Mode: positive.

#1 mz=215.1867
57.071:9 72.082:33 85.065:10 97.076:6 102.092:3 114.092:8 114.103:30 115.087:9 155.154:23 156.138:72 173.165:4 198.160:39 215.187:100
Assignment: Ion C10H23N4O+, likely [M+H]+ of C10H22N4O; structure open. (p = 0.99). Collision energy 27.5.
Structure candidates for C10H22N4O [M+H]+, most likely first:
  10% CC(C)CC(=O)NCCCCNC(=N)N (in silico)
  3% N-[4-(diaminomethylideneamino)butyl]pentanamide, CCCCC(=O)NCCCCNC(=N)N (in silico)
  87% not listed

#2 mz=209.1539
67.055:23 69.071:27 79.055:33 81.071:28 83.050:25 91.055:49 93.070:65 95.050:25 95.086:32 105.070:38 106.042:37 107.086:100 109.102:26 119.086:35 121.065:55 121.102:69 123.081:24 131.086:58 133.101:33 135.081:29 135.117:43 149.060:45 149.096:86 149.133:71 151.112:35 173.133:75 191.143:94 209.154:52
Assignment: Ion formula C13H21O2+; adduct and structure open. (p = 1.00). Collision energy 27.5.

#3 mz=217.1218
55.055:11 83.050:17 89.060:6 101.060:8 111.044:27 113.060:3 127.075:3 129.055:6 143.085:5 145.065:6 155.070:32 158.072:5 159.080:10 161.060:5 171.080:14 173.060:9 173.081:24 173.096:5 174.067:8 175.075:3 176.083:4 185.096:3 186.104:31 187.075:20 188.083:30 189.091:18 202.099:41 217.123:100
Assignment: Ion formula C14H17O2+; adduct and structure open. (p = 1.00). Collision energy 27.5.

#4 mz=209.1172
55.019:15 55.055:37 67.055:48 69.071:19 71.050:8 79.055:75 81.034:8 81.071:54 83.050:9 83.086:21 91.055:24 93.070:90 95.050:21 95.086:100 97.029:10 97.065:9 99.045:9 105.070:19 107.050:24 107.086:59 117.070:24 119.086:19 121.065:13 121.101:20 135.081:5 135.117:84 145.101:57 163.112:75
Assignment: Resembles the [M+H]+ spectrum of Dihydroactinidiolide (CC1(C)CCCC2(C)OC(=O)C=C12, m/z 181.1223); the precursor differs by +CO. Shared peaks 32, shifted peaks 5. Formula C12H16O3, [M+H]+. The formula is firmer than the structure. Collision energy 27.5.

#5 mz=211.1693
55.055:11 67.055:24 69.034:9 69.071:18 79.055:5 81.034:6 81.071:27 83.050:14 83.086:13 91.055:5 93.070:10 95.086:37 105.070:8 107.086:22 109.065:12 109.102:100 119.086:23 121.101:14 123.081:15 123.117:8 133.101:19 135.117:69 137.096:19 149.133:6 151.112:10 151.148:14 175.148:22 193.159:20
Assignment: Ion formula C13H23O2+; adduct and structure open. (p = 1.00). Collision energy 27.5.

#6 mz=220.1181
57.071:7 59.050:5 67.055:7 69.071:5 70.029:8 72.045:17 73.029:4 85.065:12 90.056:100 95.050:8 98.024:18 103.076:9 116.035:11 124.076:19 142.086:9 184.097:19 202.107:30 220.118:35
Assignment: C9H17NO5, seen as [M+H]+. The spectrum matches pantothenic acid, CC(C)(CO)C(O)C(=O)NCCC(=O)O (MSI level 2). (Organooxygen compounds). Collision energy 27.5.

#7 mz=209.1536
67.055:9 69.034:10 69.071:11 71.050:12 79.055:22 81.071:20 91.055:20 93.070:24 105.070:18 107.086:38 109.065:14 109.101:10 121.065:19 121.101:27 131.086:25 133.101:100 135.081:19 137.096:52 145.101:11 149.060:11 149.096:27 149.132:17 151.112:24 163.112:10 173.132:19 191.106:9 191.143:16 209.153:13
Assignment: Ion formula C13H21O2+; adduct and structure open. (p = 1.00). Collision energy 27.5.

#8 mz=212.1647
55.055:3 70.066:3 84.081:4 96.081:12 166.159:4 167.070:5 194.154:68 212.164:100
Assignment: Ion formula C12H22NO2+; adduct and structure open. (p = 0.99). Collision energy 27.5.

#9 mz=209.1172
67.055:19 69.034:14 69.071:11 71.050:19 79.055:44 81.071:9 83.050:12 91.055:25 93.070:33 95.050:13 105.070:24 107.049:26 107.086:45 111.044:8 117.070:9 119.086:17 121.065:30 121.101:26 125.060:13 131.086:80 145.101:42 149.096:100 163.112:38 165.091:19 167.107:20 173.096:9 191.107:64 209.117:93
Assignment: Ion formula C12H17O3+; adduct and structure open. (p = 1.00). Collision energy 27.5.

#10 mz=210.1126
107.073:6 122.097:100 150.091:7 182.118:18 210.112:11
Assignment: Ion C11H16NO3+, likely [M+H]+ of C11H15NO3; structure open. (p = 1.00). Collision energy 27.5.
Structure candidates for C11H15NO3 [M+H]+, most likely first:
  11% methyl 2-(3-formyl-2,5-dimethylpyrrol-1-yl)propanoate, COC(=O)C(C)n1c(C)cc(C=O)c1C
  3% 2-(5-formyl-2,4-dimethyl-1H-pyrrol-3-yl)ethyl acetate, CC(=O)OCCc1c(C)[nH]c(C=O)c1C
  86% not listed

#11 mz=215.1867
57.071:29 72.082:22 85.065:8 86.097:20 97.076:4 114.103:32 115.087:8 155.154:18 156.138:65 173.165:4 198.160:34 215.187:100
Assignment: Ion C10H23N4O+, likely [M+H]+ of C10H22N4O; structure open. (p = 0.99). Collision energy 27.5.
Structure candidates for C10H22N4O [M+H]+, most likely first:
  10% CC(C)CC(=O)NCCCCNC(=N)N (in silico)
  3% N-[4-(diaminomethylideneamino)butyl]pentanamide, CCCCC(=O)NCCCCNC(=N)N (in silico)
  87% not listed

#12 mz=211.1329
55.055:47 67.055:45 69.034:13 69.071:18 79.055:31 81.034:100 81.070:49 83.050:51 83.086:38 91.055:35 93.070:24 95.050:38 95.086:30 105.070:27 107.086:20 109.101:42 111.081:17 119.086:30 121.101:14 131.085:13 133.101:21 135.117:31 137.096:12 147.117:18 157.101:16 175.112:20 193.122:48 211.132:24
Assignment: Ion formula C12H19O3+; adduct and structure open. (p = 1.00). Collision energy 27.5.
Structure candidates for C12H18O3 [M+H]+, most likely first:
  47% 2-furan-octanoic acid, O=C(O)CCCCCCCc1ccco1
  53% not listed

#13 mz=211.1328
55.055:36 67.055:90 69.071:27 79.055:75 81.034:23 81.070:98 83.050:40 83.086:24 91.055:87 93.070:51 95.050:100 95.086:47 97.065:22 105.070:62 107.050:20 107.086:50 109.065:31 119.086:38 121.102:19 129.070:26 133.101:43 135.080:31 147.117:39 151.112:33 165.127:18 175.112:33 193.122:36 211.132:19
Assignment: Ion formula C12H19O3+; adduct and structure open. (p = 1.00). Collision energy 27.5.

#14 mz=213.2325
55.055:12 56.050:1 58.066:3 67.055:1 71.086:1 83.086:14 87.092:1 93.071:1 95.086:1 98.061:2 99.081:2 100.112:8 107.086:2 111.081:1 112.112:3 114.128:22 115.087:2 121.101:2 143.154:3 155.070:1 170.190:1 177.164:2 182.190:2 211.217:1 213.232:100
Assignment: Ion C13H29N2+, likely [M+H]+ of C13H28N2; structure open. (p = 0.99). Collision energy 27.5.

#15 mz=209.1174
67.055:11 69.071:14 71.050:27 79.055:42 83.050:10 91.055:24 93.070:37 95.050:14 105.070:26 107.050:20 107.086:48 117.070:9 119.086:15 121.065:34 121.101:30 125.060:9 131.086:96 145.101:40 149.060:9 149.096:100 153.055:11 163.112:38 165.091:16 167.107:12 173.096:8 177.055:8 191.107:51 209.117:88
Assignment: Ion formula C12H17O3+; adduct and structure open. (p = 1.00). Collision energy 27.5.

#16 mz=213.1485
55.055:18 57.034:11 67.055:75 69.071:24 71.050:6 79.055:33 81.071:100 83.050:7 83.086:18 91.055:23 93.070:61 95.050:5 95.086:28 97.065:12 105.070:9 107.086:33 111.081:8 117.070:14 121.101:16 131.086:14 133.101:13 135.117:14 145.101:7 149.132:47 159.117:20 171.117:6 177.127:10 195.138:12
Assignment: Ion formula C12H21O3+; adduct and structure open. (p = 1.00). Collision energy 27.5.
Structure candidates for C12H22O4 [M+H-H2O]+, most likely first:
  13% Dodecanedioic acid, O=C(O)CCCCCCCCCCC(=O)O
  87% not listed

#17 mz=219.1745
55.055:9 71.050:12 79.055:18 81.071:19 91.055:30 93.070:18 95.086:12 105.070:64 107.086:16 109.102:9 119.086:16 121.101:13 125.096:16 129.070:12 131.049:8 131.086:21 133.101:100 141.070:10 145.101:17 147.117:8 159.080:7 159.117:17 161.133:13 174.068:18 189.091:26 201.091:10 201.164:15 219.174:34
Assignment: Ion formula C15H23O+; adduct and structure open. (p = 1.00). Collision energy 27.5.

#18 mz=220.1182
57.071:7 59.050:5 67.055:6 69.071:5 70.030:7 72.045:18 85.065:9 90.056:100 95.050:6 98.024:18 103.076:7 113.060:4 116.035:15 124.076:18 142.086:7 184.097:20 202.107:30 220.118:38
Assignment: Level 2: pantothenic acid | C9H17NO5 | [M+H]+ | CC(C)(CO)C(O)C(=O)NCCC(=O)O No standard was run, so an isomer is possible. Class: Organic oxygen compounds > Organooxygen compounds. Collision energy 27.5.

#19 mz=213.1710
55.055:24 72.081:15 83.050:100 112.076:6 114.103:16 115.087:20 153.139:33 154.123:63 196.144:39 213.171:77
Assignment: Ion C10H21N4O+, likely [M+H]+ of C10H20N4O; structure open. (p = 0.99). Collision energy 27.5.
Structure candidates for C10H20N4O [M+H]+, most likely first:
  9% CC(C)=CC(=O)NCCCCNC(=N)N (in silico)
  5% CC=C(C)C(=O)NCCCCNC(=N)N (in silico)
  4% CCC=CC(=O)NCCCCNC(=N)N (in silico)
  82% not listed

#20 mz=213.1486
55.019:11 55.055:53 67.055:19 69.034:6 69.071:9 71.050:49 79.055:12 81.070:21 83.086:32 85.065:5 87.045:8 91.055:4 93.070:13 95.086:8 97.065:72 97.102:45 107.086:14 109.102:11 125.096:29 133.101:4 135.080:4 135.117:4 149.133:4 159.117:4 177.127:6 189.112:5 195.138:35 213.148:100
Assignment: Ion formula C12H21O3+; adduct and structure open. (p = 1.00). Collision energy 27.5.

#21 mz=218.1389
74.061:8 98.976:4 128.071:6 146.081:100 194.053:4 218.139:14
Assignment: Ion formula C10H20NO4+; adduct and structure open. (p = 0.99). Collision energy 27.5.

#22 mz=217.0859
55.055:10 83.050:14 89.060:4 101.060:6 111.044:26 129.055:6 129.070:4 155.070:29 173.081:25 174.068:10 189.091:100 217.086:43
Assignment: Ion formula C13H13O3+; adduct and structure open. (p = 0.99). Collision energy 27.5.

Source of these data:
Species named by the depositors: Rostellularia procumbens
MS platform: Q Exactive
Study: Reference metabolome of Rostellularia procumbens, several tissues, redundant spectra removed
